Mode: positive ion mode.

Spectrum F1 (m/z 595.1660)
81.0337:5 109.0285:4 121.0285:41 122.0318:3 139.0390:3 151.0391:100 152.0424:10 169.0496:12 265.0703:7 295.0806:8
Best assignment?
Ion formula C27H31O15+; adduct and structure open. Class: Tannins. Eluted at 147 s.
Peak assignments: 295.0806 C14H15O7+; 265.0703 C13H13O6+; 169.0496 C8H9O4+; 151.0391 C8H7O3+; 121.0285 C7H5O2+; 109.0285 C6H5O2+; 81.0337 C5H5O+

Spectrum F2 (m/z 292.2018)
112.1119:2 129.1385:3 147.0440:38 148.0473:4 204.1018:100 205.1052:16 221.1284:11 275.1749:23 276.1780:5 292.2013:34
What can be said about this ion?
Ion formula C16H26N3O2+; adduct and structure open. Eluted at 148 s.
Peak assignments: 292.2013 precursor; 275.1749 C16H23N2O2+; 221.1284 C12H17N2O2+; 204.1018 C12H14NO2+; 147.0440 C9H7O2+

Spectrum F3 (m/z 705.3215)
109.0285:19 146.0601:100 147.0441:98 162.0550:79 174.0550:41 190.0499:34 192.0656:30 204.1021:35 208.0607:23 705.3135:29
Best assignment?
No confident match or formula. Eluted at 148 s.

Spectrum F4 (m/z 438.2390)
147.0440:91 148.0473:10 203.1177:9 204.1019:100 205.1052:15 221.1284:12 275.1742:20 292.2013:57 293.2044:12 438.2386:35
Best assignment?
[M+H]+, C25H31N3O4, C(=O)(C=Cc1ccc(O)cc1)NCCCCNCCCNC(=O)C=Cc1ccc(O)cc1, Dicoumaroyl Spermidine [level 2]. Eluted at 149 s.
Peak assignments: 438.2386 precursor; 292.2013 C16H26N3O2+; 275.1742 C16H23N2O2+; 221.1284 C12H17N2O2+; 204.1019 C12H14NO2+; 203.1177 C12H15N2O+; 147.0440 C9H7O2+ coumaroyl acylium

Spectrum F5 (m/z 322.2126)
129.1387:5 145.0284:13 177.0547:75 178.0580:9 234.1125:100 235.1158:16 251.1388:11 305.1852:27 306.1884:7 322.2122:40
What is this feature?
Ion formula C17H28N3O3+; adduct and structure open. Class: Phenols. Eluted at 151 s.
Peak assignments: 322.2122 precursor; 305.1852 C17H25N2O3+; 251.1388 C13H19N2O3+; 234.1125 C13H16NO3+; 177.0547 C10H9O3+; 145.0284 C9H5O2+; 129.1387 C7H17N2+

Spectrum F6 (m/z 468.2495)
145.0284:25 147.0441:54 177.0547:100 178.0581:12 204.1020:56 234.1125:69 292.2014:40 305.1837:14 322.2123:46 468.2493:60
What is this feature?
Ion formula C26H34N3O5+; adduct and structure open. Eluted at 153 s.
Peak assignments: 468.2493 precursor; 322.2123 C17H28N3O3+; 292.2014 C16H26N3O2+; 234.1125 C13H16NO3+; 204.1020 C12H14NO2+; 177.0547 C10H9O3+; 147.0441 C9H7O2+; 145.0284 C9H5O2+

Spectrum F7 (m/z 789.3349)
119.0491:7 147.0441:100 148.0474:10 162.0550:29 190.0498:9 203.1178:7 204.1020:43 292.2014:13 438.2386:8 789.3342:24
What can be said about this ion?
Unknown. Eluted at 154 s.

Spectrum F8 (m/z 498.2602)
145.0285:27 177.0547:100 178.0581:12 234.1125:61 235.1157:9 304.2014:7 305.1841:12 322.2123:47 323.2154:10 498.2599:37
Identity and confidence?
Putatively Di-feruloyl-spermidine (C27H35N3O6, [M+H]+): COc1cc(C=CC(=O)NCCCCNCCCNC(=O)C=Cc2ccc(O)c(OC)c2)ccc1O. Eluted at 156 s.
Peak assignments: 498.2599 precursor; 322.2123 C17H28N3O3+; 234.1125 C13H16NO3+; 177.0547 C10H9O3+ feruloyl acylium; 145.0285 C9H5O2+

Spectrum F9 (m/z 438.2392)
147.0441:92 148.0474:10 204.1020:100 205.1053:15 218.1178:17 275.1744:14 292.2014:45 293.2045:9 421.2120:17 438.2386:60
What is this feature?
Ion formula C25H32N3O4+; adduct and structure open. Eluted at 157 s.
Peak assignments: 438.2386 precursor; 421.2120 C25H29N2O4+; 292.2014 C16H26N3O2+; 275.1744 C16H23N2O2+; 218.1178 C13H16NO2+; 204.1020 C12H14NO2+; 147.0441 C9H7O2+

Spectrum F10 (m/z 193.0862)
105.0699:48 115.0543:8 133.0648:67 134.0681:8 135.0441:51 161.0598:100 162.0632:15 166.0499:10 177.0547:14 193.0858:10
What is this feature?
Ion formula C11H13O3+; adduct and structure open. Eluted at 159 s.
Peak assignments: 193.0858 precursor; 177.0547 C10H9O3+; 161.0598 C10H9O2+; 135.0441 C8H7O2+; 133.0648 C9H9O+; 115.0543 C9H7+; 105.0699 C8H9+

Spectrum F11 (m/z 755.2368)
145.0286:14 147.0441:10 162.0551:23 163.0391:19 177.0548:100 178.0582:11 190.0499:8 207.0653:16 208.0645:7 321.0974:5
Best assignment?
Not annotated. Eluted at 159 s.

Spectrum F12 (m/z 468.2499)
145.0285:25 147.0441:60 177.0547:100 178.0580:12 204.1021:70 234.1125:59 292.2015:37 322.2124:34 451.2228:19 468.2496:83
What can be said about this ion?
Ion formula C26H34N3O5+; adduct and structure open. Eluted at 159 s.
Peak assignments: 468.2496 precursor; 451.2228 C26H31N2O5+; 322.2124 C17H28N3O3+; 292.2015 C16H26N3O2+; 234.1125 C13H16NO3+; 204.1021 C12H14NO2+; 177.0547 C10H9O3+; 147.0441 C9H7O2+; 145.0285 C9H5O2+

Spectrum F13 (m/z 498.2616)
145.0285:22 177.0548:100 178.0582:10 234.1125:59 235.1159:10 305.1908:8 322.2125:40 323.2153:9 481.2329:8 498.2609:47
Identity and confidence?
Ion formula C27H36N3O6+; adduct and structure open. Eluted at 162 s.
Peak assignments: 498.2609 precursor; 481.2329 C27H33N2O6+; 322.2125 C17H28N3O3+; 305.1908 C22H25O+; 234.1125 C13H16NO3+; 177.0548 C10H9O3+; 145.0285 C9H5O2+

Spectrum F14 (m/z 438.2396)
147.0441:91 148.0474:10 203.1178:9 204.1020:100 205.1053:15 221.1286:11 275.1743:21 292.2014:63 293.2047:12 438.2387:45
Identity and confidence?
Neutral formula C25H31N3O4 ([M+H]+); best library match Dicoumaroyl Spermidine, SMILES O=C(C=Cc1ccc(O)cc1)NCCCCNCCCNC(=O)C=Cc1ccc(O)cc1. Eluted at 163 s.
Peak assignments: 438.2387 precursor; 292.2014 C16H26N3O2+; 275.1743 C16H23N2O2+; 221.1286 C12H17N2O2+; 204.1020 C12H14NO2+; 203.1178 C12H15N2O+; 147.0441 C9H7O2+ coumaroyl acylium

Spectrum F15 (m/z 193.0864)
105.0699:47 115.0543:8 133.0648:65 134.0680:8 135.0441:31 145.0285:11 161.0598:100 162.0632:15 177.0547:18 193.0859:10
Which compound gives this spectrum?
Ion formula C11H13O3+; adduct and structure open. Eluted at 166 s.
Peak assignments: 193.0859 precursor; 177.0547 C10H9O3+; 161.0598 C10H9O2+; 145.0285 C9H5O2+; 135.0441 C8H7O2+; 133.0648 C9H9O+; 115.0543 C9H7+; 105.0699 C8H9+

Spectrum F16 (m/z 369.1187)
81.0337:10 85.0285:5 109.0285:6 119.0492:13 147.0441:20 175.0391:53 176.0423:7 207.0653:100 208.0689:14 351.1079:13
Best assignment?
Ion formula C17H21O9+; adduct and structure open. Class: Cinnamic acids and derivatives. Eluted at 169 s.
Peak assignments: 351.1079 C17H19O8+; 207.0653 C11H11O4+; 175.0391 C10H7O3+; 147.0441 C9H7O2+; 119.0492 C8H7O+; 109.0285 C6H5O2+; 85.0285 C4H5O2+; 81.0337 C5H5O+

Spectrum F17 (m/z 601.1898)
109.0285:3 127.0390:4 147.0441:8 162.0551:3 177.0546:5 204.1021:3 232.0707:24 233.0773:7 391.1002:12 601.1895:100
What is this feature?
Ion C28H34NaO13+, likely [M+Na]+ of C28H34O13; structure open. Eluted at 170 s.
Peak assignments: 601.1895 precursor; 391.1002 C17H20NaO9+; 233.0773 C11H14NaO4+; 232.0707 C11H13NaO4+•; 177.0546 C10H9O3+; 147.0441 C9H7O2+; 127.0390 C6H7O3+; 109.0285 C6H5O2+
Structure candidates for C28H34O13 [M+Na]+, most likely first: 21% COc1cc(C=CC(=O)OCC2OC(Oc3c(OC)cc(C=CCO)cc3OC)C(O)C(O)C2O)cc(OC)c1O (in silico); 79% not listed

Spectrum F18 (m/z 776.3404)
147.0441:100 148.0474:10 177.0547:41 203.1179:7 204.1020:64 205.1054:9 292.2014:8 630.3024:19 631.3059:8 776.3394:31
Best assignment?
Ion C41H50N3O12+, likely [M+H]+ of C41H49N3O12; structure open. Eluted at 170 s.
Peak assignments: 776.3394 precursor; 630.3024 C32H44N3O10+; 292.2014 C16H26N3O2+; 204.1020 C12H14NO2+; 203.1179 C12H15N2O+; 177.0547 C10H9O3+; 147.0441 C9H7O2+

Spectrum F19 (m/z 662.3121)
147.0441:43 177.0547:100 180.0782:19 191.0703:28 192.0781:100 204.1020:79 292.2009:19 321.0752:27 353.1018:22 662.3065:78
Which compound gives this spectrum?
No annotation. Eluted at 170 s.

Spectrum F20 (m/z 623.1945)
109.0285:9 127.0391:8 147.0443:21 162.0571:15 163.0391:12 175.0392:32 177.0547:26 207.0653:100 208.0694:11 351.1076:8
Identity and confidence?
Not annotated. Eluted at 172 s.

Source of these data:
Organism or sample type: Zea mays with Bacillus subtilis
Instrument: Q-Exactive
Study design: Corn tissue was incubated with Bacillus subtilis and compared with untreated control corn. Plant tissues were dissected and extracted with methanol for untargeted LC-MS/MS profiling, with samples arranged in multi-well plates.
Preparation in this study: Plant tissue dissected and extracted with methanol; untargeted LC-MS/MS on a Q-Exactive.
Extract: methanol
Treatment: Bacillus subtilis inoculation
Material: corn plant tissue
Project: Corn-Bacillus Interaction V
Tags: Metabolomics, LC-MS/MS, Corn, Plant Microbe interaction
